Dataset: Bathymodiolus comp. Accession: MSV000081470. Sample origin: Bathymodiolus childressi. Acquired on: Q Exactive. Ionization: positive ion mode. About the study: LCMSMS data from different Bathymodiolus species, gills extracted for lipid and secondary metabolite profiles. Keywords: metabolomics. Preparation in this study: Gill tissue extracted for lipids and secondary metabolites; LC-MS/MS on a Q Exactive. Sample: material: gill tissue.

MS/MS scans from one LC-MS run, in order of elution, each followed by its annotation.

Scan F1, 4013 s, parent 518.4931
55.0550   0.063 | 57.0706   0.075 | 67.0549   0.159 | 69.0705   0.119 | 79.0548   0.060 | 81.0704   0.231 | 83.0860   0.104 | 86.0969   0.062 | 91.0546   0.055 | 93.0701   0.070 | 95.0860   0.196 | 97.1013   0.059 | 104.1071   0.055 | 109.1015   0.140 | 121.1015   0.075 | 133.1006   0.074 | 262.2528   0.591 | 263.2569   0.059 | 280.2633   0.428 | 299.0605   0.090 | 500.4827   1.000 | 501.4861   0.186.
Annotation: Ion C34H64NO2+, likely [M+H-H2O]+ of C34H65NO3; structure open.
Peak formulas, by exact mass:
55.0550 = C4H7+
57.0706 = C4H9+
67.0549 = C5H7+
69.0705 = C5H9+
79.0548 = C6H7+
81.0704 = C6H9+
83.0860 = C6H11+
86.0969 = C5H12N+
91.0546 = C7H7+
93.0701 = C7H9+
95.0860 = C7H11+
97.1013 = C7H13+
104.1071 = C5H14NO+
109.1015 = C8H13+
121.1015 = C9H13+
133.1006 = C10H13+
262.2528 = C18H32N+
500.4827 = C34H62NO+

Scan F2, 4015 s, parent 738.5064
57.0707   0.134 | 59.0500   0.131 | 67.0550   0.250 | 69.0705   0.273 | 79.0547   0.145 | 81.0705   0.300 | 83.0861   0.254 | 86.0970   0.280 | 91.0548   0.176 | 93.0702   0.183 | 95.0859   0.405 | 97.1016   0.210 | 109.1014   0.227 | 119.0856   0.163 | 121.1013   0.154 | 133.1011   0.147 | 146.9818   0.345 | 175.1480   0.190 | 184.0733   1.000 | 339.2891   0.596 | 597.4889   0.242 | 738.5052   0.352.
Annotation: Ion formula C41H73NO8P+; adduct and structure open. Class: Glycerophospholipids.
Peak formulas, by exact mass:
57.0707 = C4H9+
59.0500 = C3H7O+
67.0550 = C5H7+
69.0705 = C5H9+
79.0547 = C6H7+
81.0705 = C6H9+
83.0861 = C6H11+
86.0970 = C5H12N+
91.0548 = C7H7+
93.0702 = C7H9+
95.0859 = C7H11+
97.1016 = C7H13+
109.1014 = C8H13+
119.0856 = C9H11+
121.1013 = C9H13+
133.1011 = C10H13+
175.1480 = C13H19+
184.0733 = C5H15NO4P+
597.4889 = C39H65O4+
738.5052 = C41H73NO8P+ (precursor)

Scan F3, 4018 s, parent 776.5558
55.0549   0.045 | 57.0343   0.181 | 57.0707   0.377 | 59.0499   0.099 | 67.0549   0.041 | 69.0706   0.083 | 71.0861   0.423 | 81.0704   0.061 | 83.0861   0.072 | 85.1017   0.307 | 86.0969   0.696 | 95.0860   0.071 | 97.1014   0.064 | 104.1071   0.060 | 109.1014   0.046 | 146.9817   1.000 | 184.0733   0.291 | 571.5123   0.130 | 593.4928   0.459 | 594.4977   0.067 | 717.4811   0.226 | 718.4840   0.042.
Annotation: Formula only (level 4): C43H80NO7P, [M+Na]+.
Peak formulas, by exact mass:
55.0549 = C4H7+
57.0343 = C3H5O+
57.0707 = C4H9+
59.0499 = C3H7O+
67.0549 = C5H7+
69.0706 = C5H9+
71.0861 = C5H11+
81.0704 = C6H9+
83.0861 = C6H11+
85.1017 = C6H13+
86.0969 = C5H12N+
95.0860 = C7H11+
97.1014 = C7H13+
104.1071 = C5H14NO+
109.1014 = C8H13+
146.9817 = C2H5NaO4P+

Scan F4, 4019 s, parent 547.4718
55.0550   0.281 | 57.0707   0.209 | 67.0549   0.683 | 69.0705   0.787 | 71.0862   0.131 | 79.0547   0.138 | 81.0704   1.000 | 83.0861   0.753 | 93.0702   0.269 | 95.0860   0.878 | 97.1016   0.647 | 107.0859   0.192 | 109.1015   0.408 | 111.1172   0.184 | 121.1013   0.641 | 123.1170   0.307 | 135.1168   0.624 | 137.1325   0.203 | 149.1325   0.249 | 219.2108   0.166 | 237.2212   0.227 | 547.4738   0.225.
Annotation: Ion formula C35H63O4+; adduct and structure open. Class: Glycerolipids.
Peak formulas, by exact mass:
55.0550 = C4H7+
57.0707 = C4H9+
67.0549 = C5H7+
69.0705 = C5H9+
71.0862 = C5H11+
79.0547 = C6H7+
81.0704 = C6H9+
83.0861 = C6H11+
93.0702 = C7H9+
95.0860 = C7H11+
97.1016 = C7H13+
107.0859 = C8H11+
109.1015 = C8H13+
111.1172 = C8H15+
121.1013 = C9H13+
123.1170 = C9H15+
135.1168 = C10H15+
137.1325 = C10H17+
149.1325 = C11H17+
219.2108 = C16H27+
237.2212 = C16H29O+
547.4738 = C35H63O4+ (precursor)

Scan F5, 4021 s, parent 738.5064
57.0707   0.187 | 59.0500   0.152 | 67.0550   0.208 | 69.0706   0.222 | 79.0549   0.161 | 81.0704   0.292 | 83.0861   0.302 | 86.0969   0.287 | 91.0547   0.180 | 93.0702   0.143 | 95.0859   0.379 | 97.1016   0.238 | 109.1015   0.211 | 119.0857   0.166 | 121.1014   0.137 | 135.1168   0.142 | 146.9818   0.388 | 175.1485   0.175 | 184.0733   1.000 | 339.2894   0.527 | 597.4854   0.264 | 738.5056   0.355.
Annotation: Ion formula C41H73NO8P+; adduct and structure open. Class: Glycerophospholipids.
Peak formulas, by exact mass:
57.0707 = C4H9+
59.0500 = C3H7O+
67.0550 = C5H7+
69.0706 = C5H9+
79.0549 = C6H7+
81.0704 = C6H9+
83.0861 = C6H11+
86.0969 = C5H12N+
91.0547 = C7H7+
93.0702 = C7H9+
95.0859 = C7H11+
97.1016 = C7H13+
109.1015 = C8H13+
119.0857 = C9H11+
121.1014 = C9H13+
135.1168 = C10H15+
175.1485 = C13H19+
184.0733 = C5H15NO4P+
339.2894 = C21H39O3+
738.5056 = C41H73NO8P+ (precursor)

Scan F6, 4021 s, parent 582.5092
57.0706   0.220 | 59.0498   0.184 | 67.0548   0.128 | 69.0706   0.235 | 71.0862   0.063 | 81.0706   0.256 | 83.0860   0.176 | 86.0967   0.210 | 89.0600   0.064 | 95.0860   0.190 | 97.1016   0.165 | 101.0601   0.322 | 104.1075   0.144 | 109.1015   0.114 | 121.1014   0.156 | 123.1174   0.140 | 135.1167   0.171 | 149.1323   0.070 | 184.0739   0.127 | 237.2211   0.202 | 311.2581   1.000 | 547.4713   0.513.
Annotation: Ion formula C35H68NO5+; adduct and structure open. Class: Glycerolipids.
Peak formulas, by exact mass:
57.0706 = C4H9+
59.0498 = C3H7O+
67.0548 = C5H7+
69.0706 = C5H9+
71.0862 = C5H11+
81.0706 = C6H9+
83.0860 = C6H11+
95.0860 = C7H11+
97.1016 = C7H13+
101.0601 = C5H9O2+
109.1015 = C8H13+
121.1014 = C9H13+
123.1174 = C9H15+
135.1167 = C10H15+
149.1323 = C11H17+
184.0739 = C9H12O4+•
237.2211 = C16H29O+
311.2581 = C19H35O3+

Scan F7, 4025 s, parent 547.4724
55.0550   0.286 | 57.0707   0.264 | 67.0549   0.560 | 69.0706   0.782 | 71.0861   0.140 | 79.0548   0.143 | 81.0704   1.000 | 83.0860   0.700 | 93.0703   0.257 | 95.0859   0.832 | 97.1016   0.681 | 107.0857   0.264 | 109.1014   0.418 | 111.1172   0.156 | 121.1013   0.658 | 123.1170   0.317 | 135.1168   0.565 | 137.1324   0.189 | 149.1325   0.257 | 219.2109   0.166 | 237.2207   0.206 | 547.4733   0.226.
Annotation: Ion formula C35H63O4+; adduct and structure open. Class: Glycerolipids.
Peak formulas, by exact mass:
55.0550 = C4H7+
57.0707 = C4H9+
67.0549 = C5H7+
69.0706 = C5H9+
71.0861 = C5H11+
79.0548 = C6H7+
81.0704 = C6H9+
83.0860 = C6H11+
93.0703 = C7H9+
95.0859 = C7H11+
97.1016 = C7H13+
107.0857 = C8H11+
109.1014 = C8H13+
111.1172 = C8H15+
121.1013 = C9H13+
123.1170 = C9H15+
135.1168 = C10H15+
137.1324 = C10H17+
149.1325 = C11H17+
219.2109 = C16H27+
547.4733 = C35H63O4+ (precursor)

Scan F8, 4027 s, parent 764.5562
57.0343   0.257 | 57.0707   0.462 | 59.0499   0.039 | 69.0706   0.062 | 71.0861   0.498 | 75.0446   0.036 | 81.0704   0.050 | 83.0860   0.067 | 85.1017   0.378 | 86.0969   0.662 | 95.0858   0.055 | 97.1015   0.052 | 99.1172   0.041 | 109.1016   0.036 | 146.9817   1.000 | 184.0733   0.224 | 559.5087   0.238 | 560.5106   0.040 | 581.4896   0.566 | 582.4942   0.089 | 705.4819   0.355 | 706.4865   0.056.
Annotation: [M+Na]+ of PC O-34:3, C42H80NO7P.
Peak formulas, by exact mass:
57.0343 = C3H5O+
57.0707 = C4H9+
69.0706 = C5H9+
71.0861 = C5H11+
81.0704 = C6H9+
83.0860 = C6H11+
85.1017 = C6H13+
86.0969 = C5H12N+
95.0858 = C7H11+
97.1015 = C7H13+
99.1172 = C7H15+
146.9817 = C2H5NaO4P+
